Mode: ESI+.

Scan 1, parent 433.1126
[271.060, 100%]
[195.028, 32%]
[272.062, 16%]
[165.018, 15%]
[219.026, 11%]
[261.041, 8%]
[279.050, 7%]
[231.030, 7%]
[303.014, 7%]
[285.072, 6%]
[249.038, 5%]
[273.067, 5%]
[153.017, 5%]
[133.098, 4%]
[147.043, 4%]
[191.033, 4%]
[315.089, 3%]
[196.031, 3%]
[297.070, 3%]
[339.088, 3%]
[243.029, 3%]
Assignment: The ion is C21H21O10+. Likely class: Flavonoids. Retention 3.9 min.
Peak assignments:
153.017: C7H5O4+
165.018: C8H5O4+
195.028: C9H7O5+
219.026: C11H7O5+
231.030: C12H7O5+
249.038: C12H9O6+ (loss of C9H12O4)
261.041: C13H9O6+ (loss of C8H12O4)
271.060: C15H11O5+ (loss of C6H10O5)
279.050: C13H11O7+ (loss of C8H10O3)
285.072: C16H13O5+ (loss of C5H8O5)

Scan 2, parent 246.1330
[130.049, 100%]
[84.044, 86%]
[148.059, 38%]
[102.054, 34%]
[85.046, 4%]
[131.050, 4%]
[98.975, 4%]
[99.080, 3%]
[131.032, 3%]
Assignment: Level 2: Glu-C6:0 | C11H19NO5 | [M+H]+ | CCCCCC(=O)NC(CCC(=O)O)C(=O)O. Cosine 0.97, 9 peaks. Retention 3.9 min.
Peak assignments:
84.044: C4H6NO+ (loss of C7H14O4)
99.080: C6H11O+ from *C(=O)CCCCC
102.054: C4H8NO2+ (loss of C7H12O3)
130.049: C5H8NO3+ (loss of C6H12O2)
148.059: C5H10NO4+ from *NC(CCC(=O)O)C(=O)O

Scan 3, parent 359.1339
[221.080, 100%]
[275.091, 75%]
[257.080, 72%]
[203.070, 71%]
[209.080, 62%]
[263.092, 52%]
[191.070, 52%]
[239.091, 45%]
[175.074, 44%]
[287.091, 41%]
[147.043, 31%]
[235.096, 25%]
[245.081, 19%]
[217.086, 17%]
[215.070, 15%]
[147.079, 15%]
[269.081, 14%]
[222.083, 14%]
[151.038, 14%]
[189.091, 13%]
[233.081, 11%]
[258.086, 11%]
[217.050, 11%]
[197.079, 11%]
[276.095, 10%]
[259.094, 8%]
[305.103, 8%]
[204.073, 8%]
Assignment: Likely formula C16H22O9 ([M+H]+, ion C16H23O9+). Retention 4.0 min.
Peak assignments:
147.043: C9H7O2+
147.079: C10H11O+
151.038: C8H7O3+
175.074: C11H11O2+ (loss of C5H12O7)
189.091: C12H13O2+ (loss of C4H10O7)
191.070: C11H11O3+ (loss of C5H12O6)
197.079: C10H13O4+ (loss of C6H10O5)
209.080: C11H13O4+ (loss of C5H10O5)
215.070: C13H11O3+ (loss of C3H12O6)
217.086: C13H13O3+ (loss of C3H10O6)
221.080: C12H13O4+ (loss of C4H10O5)
233.081: C13H13O4+ (loss of C3H10O5)
235.096: C13H15O4+ (loss of C3H8O5)
239.091: C12H15O5+ (loss of C4H8O4)
245.081: C14H13O4+ (loss of C2H10O5)
257.080: C15H13O4+ (loss of CH10O5)
259.094: C15H15O4+ (loss of CH8O5)
263.092: C14H15O5+ (loss of C2H8O4)
269.081: C16H13O4+ (loss of H10O5)
275.091: C15H15O5+ (loss of CH8O4)
287.091: C16H15O5+ (loss of H8O4)
305.103: C16H17O6+ (loss of 3 H2O)

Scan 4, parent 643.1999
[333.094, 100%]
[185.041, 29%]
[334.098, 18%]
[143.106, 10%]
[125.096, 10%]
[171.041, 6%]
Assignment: The ion is C30H36NaO14+. Retention 4.0 min.
Peak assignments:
125.096: C8H13O+
143.106: C8H15O2+
171.041: C9H8NaO2+
185.041: C6H10NaO5+

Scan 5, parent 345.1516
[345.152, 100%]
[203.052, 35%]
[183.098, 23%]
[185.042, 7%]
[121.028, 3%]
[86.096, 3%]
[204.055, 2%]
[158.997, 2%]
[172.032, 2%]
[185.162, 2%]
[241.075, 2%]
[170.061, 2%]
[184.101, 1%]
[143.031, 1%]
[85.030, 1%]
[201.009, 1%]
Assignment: Likely formula C14H26O8 ([M+Na]+, ion C14H26NaO8+). Likely class: Fatty Acyls. Retention 4.0 min.
Possible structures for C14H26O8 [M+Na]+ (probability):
CCCCCC(CC(=O)O)OC1OC(CO)C(O)C(O)C1O 0.14
something else 0.86
Peak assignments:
121.028: C7H5O2+
183.098: C8H16NaO3+ (loss of C6H10O5)
185.042: C6H10NaO5+ (loss of C8H16O3)
345.152: precursor

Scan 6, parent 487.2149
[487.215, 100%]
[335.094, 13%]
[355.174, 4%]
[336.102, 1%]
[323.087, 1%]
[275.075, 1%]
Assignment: Likely formula C21H36O11 ([M+Na]+, ion C21H36NaO11+). Retention 4.1 min.

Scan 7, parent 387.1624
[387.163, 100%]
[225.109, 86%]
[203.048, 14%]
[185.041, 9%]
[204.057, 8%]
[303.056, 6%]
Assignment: Likely formula C16H28O9 ([M+Na]+, ion C16H28NaO9+). Retention 4.1 min.
Peak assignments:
185.041: C6H10NaO5+
225.109: C10H18NaO4+ (loss of C6H10O5)
387.163: precursor

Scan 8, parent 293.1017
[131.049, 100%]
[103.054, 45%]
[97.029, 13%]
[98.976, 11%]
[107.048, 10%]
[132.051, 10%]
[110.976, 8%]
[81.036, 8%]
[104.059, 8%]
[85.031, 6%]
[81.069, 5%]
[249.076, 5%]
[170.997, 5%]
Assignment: The ion is C15H17O6+. Likely class: Cinnamic acids and derivatives. Retention 4.2 min.
Possible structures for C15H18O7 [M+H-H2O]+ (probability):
1-O-trans-cinnamoyl-beta-D-glucopyranose, O=C(C=Cc1ccccc1)OC1OC(CO)C(O)C(O)C1O 0.07
t-Cinnamoyl glucose, O=C(C=Cc1ccccc1)OCC1OC(O)C(O)C(O)C1O 0.07
something else 0.86
Peak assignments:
81.069: C6H9+
97.029: C5H5O2+ (loss of C10H12O4)
103.054: C8H7+ (loss of C7H10O6)
107.048: C7H7O+ (loss of C8H10O5)
131.049: C9H7O+ (loss of C6H10O5)
249.076: C13H13O5+ (loss of C2H4O)

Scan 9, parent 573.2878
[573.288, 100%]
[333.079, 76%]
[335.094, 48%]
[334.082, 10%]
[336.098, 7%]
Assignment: Likely formula C26H46O12 ([M+Na]+, ion C26H46NaO12+). Retention 4.3 min.

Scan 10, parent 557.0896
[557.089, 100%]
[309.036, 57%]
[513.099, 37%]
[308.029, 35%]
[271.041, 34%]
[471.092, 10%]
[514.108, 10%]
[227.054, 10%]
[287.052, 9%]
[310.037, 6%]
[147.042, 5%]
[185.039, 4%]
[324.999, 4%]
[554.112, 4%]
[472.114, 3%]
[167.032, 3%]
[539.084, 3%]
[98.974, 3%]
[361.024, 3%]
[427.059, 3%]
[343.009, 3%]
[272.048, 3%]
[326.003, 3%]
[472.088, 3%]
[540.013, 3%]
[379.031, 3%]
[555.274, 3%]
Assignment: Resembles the [M+Na]+ spectrum of Quercetin 3-O-malonylglucoside (O=C(O)CC(=O)OCC1OC(Oc2c(-c3ccc(O)c(O)c3)oc3cc(O)cc(O)c3c2=O)C(O)C(O)C1O, m/z 573.0851); the precursor differs by -O. Likely C24H22O14, observed as [M+Na]+. The link is tentative. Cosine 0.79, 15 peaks. Retention 4.3 min.
Peak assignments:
271.041: C9H12NaO8+
513.099: C23H22NaO12+ (loss of CO2)
557.089: precursor

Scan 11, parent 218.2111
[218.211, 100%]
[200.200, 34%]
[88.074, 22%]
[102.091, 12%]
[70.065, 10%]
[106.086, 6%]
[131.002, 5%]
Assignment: The ion is C12H28NO2+. Retention 4.4 min.
Peak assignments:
200.200: C12H26NO+ (loss of H2O)
218.211: precursor

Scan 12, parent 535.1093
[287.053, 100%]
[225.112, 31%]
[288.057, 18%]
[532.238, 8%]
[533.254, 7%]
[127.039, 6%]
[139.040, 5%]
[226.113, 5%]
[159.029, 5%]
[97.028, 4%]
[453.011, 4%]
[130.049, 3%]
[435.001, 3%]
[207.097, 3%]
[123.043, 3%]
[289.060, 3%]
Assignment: The ion is C24H23O14+. Likely class: Flavonoids. Retention 4.4 min.
Possible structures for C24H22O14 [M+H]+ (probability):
O=C(O)CC(=O)OC1C(O)C(CO)OC(Oc2c(-c3ccc(O)cc3)oc3cc(O)cc(O)c3c2=O)C1O 0.08
O=C(O)CC(=O)OC1C(CO)OC(Oc2c(-c3ccc(O)cc3)oc3cc(O)cc(O)c3c2=O)C(O)C1O 0.05
UNII-Y21Y84KXUM, O=C(O)CC(=O)OCC1OC(Oc2c(-c3ccc(O)cc3)oc3cc(O)cc(O)c3c2=O)C(O)C(O)C1O 0.04
something else 0.83
Peak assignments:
97.028: C5H5O2+
127.039: C6H7O3+
159.029: C6H7O5+
225.112: C12H17O4+
287.053: C15H11O6+

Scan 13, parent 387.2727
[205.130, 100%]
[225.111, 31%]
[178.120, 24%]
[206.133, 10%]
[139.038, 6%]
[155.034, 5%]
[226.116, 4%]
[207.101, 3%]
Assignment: The ion is C20H36N4NaO2+. Retention 4.4 min.
Peak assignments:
178.120: C9H17NNaO+
205.130: C10H18N2NaO+ (loss of C10H18N2O)

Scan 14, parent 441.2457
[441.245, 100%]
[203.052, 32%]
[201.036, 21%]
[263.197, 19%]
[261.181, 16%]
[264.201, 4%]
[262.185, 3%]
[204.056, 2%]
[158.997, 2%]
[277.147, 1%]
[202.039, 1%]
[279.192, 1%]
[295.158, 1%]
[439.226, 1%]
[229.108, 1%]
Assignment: Likely formula C21H38O8 ([M+Na]+, ion C21H38NaO8+). Retention 4.4 min.
Peak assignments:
201.036: C6H10NaO6+
203.052: C6H12NaO6+
261.181: C15H26NaO2+ (loss of C6H12O6)
441.245: precursor

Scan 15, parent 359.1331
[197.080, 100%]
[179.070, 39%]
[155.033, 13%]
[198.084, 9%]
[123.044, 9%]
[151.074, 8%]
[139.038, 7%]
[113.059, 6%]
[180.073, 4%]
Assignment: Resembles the [M+H]+ spectrum of Phloracetophenone 4'-O-glucoside (CC(=O)c1c(O)cc(OC2OC(CO)C(O)C(O)C2O)cc1O, m/z 331.1024); the precursor differs by +C2H4. Formula C16H22O9, [M+H]+. The scaffold is a hypothesis. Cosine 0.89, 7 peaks. Retention 4.5 min.
Peak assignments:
113.059: C6H9O2+
123.044: C7H7O2+
151.074: C9H11O2+
179.070: C10H11O3+ (loss of C6H12O6)
197.080: C10H13O4+ (loss of C6H10O5)

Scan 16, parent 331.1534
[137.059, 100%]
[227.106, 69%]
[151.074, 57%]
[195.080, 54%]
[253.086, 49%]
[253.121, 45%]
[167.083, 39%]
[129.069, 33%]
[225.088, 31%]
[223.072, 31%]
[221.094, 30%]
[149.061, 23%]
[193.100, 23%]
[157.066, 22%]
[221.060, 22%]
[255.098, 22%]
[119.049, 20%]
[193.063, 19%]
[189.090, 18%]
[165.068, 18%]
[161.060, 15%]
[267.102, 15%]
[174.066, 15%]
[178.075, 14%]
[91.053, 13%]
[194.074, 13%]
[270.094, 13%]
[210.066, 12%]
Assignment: The ion is C19H23O5+. Retention 4.6 min.
Peak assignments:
91.053: C7H7+
119.049: C8H7O+
129.069: C10H9+
137.059: C8H9O2+ (loss of C11H14O3)
151.074: C9H11O2+ (loss of C10H12O3)
161.060: C10H9O2+ (loss of C9H14O3)
165.068: C13H9+ (loss of C6H14O5)
167.083: C13H11+ (loss of C6H12O5)
189.090: C12H13O2+ (loss of C7H10O3)
193.100: C15H13+ (loss of C4H10O5)
195.080: C14H11O+ (loss of C5H12O4)
221.094: C16H13O+ (loss of C3H10O4)
225.088: C15H13O2+ (loss of C4H10O3)
227.106: C15H15O2+ (loss of C4H8O3)
253.086: C16H13O3+ (loss of C3H10O2)
253.121: C17H17O2+ (loss of C2H6O3)
255.098: C16H15O3+ (loss of C3H8O2)
267.102: C17H15O3+ (loss of C2H8O2)

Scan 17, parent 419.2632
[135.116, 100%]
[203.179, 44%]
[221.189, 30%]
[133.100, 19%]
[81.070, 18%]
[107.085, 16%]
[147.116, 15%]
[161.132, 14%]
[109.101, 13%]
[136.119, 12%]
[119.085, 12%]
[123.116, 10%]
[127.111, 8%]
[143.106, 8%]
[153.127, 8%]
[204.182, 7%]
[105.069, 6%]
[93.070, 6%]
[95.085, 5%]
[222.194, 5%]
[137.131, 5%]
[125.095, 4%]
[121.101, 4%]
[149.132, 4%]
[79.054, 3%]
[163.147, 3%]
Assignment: Level 3: related to the [M+H]+ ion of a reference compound, CC(O)CCC1C(COC2OC(CO)C(O)C(O)C2O)CC(O)CC1(C)C, with +C2H2 (+26.0157 Da). Ion C21H39O8+, neutral C21H38O8. The link is tentative. Retention 4.6 min.
Peak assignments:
79.054: C6H7+
81.070: C6H9+
93.070: C7H9+
95.085: C7H11+
105.069: C8H9+
107.085: C8H11+
109.101: C8H13+
119.085: C9H11+
121.101: C9H13+
123.116: C9H15+
125.095: C8H13O+
133.100: C10H13+
135.116: C10H15+
137.131: C10H17+
147.116: C11H15+
149.132: C11H17+
161.132: C12H17+
163.147: C12H19+
203.179: C15H23+
221.189: C15H25O+ (loss of C6H14O7)

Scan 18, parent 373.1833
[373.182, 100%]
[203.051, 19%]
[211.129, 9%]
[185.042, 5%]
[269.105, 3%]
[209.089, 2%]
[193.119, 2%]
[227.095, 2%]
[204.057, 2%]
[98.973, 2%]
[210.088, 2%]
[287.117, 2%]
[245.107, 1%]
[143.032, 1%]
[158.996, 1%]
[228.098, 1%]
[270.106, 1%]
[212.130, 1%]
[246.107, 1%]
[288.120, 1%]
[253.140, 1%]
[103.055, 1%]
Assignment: Likely formula C16H30O8 ([M+Na]+, ion C16H30NaO8+). Retention 4.6 min.
Peak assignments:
193.119: C10H18NaO2+ (loss of C6H12O6)
203.051: C6H12NaO6+ (loss of C10H18O2)
211.129: C10H20NaO3+ (loss of C6H10O5)
373.182: precursor

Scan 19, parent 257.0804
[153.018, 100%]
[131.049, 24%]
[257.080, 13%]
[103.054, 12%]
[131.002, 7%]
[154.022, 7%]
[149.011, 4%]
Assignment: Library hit: Pinocembrin; C15H12O4; [M+H]+; O=C1CC(c2ccccc2)Oc2cc(O)cc(O)c21. Compound class: Flavonoids. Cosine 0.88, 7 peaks. Retention 4.7 min.
Peak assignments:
103.054: C8H7+ (loss of C7H6O4)
131.049: C9H7O+ (loss of C6H6O3)
153.018: C7H5O4+ (loss of C8H8)
257.080: precursor

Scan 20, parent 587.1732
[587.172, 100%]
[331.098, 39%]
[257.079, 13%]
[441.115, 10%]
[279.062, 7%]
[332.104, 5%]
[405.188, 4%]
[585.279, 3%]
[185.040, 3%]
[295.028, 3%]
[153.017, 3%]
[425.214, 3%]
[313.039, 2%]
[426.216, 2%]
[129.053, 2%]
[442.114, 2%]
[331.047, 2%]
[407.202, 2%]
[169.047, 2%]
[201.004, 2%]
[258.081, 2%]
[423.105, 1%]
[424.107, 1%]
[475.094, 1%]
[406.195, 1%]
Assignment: Likely formula C27H32O13 ([M+Na]+, ion C27H32NaO13+). Retention 4.7 min.
Possible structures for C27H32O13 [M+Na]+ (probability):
Pinocembrin 7-rhamnosylglucoside, CC1OC(OC2C(Oc3cc(O)c4c(c3)OC(c3ccccc3)CC4=O)OC(CO)C(O)C2O)C(O)C(O)C1O 0.08
CC1OC(OCC2OC(Oc3cc(O)c4c(c3)OC(c3ccccc3)CC4=O)C(O)C(O)C2O)C(O)C(O)C1O 0.05
something else 0.87
Peak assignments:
129.053: C6H9O3+
169.047: C6H10NaO4+
185.040: C6H10NaO5+
441.115: C21H22NaO9+ (loss of C6H10O4)
587.172: precursor

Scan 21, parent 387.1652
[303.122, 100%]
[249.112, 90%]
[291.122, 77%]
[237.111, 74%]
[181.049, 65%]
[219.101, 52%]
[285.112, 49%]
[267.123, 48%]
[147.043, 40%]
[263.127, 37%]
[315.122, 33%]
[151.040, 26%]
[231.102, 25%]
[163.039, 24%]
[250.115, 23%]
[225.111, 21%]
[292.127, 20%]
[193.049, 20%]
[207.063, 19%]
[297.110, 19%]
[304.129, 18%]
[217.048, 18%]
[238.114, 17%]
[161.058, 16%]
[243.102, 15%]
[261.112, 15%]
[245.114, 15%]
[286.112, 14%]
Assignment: Likely formula C18H26O9 ([M+H]+, ion C18H27O9+). Retention 4.8 min.
Possible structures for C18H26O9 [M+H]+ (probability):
CC(C)CCC(=O)c1c(O)cc(O)c(C2OC(CO)C(O)C(O)C2O)c1O (in silico) 0.08
CCCCCC(=O)c1c(O)cc(O)c(C2OC(CO)C(O)C(O)C2O)c1O (in silico) 0.03
something else 0.89
Peak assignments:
147.043: C9H7O2+
151.040: C8H7O3+
161.058: C10H9O2+
163.039: C9H7O3+
181.049: C9H9O4+
193.049: C10H9O4+ (loss of C8H18O5)
207.063: C11H11O4+ (loss of C7H16O5)
219.101: C13H15O3+ (loss of C5H12O6)
225.111: C12H17O4+ (loss of C6H10O5)
237.111: C13H17O4+ (loss of C5H10O5)
243.102: C15H15O3+ (loss of C3H12O6)
245.114: C15H17O3+ (loss of C3H10O6)
249.112: C14H17O4+ (loss of C4H10O5)
261.112: C15H17O4+ (loss of C3H10O5)
263.127: C15H19O4+ (loss of C3H8O5)
267.123: C14H19O5+ (loss of C4H8O4)
285.112: C17H17O4+ (loss of CH10O5)
291.122: C16H19O5+ (loss of C2H8O4)
297.110: C18H17O4+ (loss of H10O5)
303.122: C17H19O5+ (loss of CH8O4)
315.122: C18H19O5+ (loss of H8O4)

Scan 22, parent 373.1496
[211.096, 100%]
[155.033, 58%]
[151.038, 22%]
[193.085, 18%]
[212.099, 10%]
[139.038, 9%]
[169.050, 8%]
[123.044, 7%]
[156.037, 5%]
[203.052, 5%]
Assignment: Likely formula C17H24O9 ([M+H]+, ion C17H25O9+). Likely class: Organooxygen compounds. Retention 4.8 min.
Possible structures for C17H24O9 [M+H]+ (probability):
1-[(3-methylbutanoyl)phloroglucinyl]-glucopyranoside, CC(C)CC(=O)c1c(O)cc(O)cc1OC1OC(CO)C(O)C(O)C1O 0.07
CC(C)CC(=O)c1c(O)cc(OC2OC(CO)C(O)C(O)C2O)cc1O (in silico) 0.05
multifidol glucoside, CCC(C)C(=O)c1c(O)cc(O)cc1OC1OC(CO)C(O)C(O)C1O 0.04
something else 0.84
Peak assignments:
123.044: C7H7O2+
139.038: C7H7O3+
151.038: C8H7O3+
155.033: C7H7O4+
169.050: C8H9O4+
193.085: C11H13O3+ (loss of C6H12O6)
203.052: C8H11O6+ (loss of C9H14O3)
211.096: C11H15O4+ (loss of C6H10O5)

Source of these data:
Source given for the study: food metagenome
Instrument: maXis
Preparation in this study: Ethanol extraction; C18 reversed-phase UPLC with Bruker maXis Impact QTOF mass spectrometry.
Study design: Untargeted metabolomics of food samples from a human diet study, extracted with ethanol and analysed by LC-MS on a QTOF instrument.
Material: food
Method: C18 RP-UPLC, Bruker maXis Impact QTOF
Extract: ethanol
Data set: ONR - Human Diet - QTOF
MassIVE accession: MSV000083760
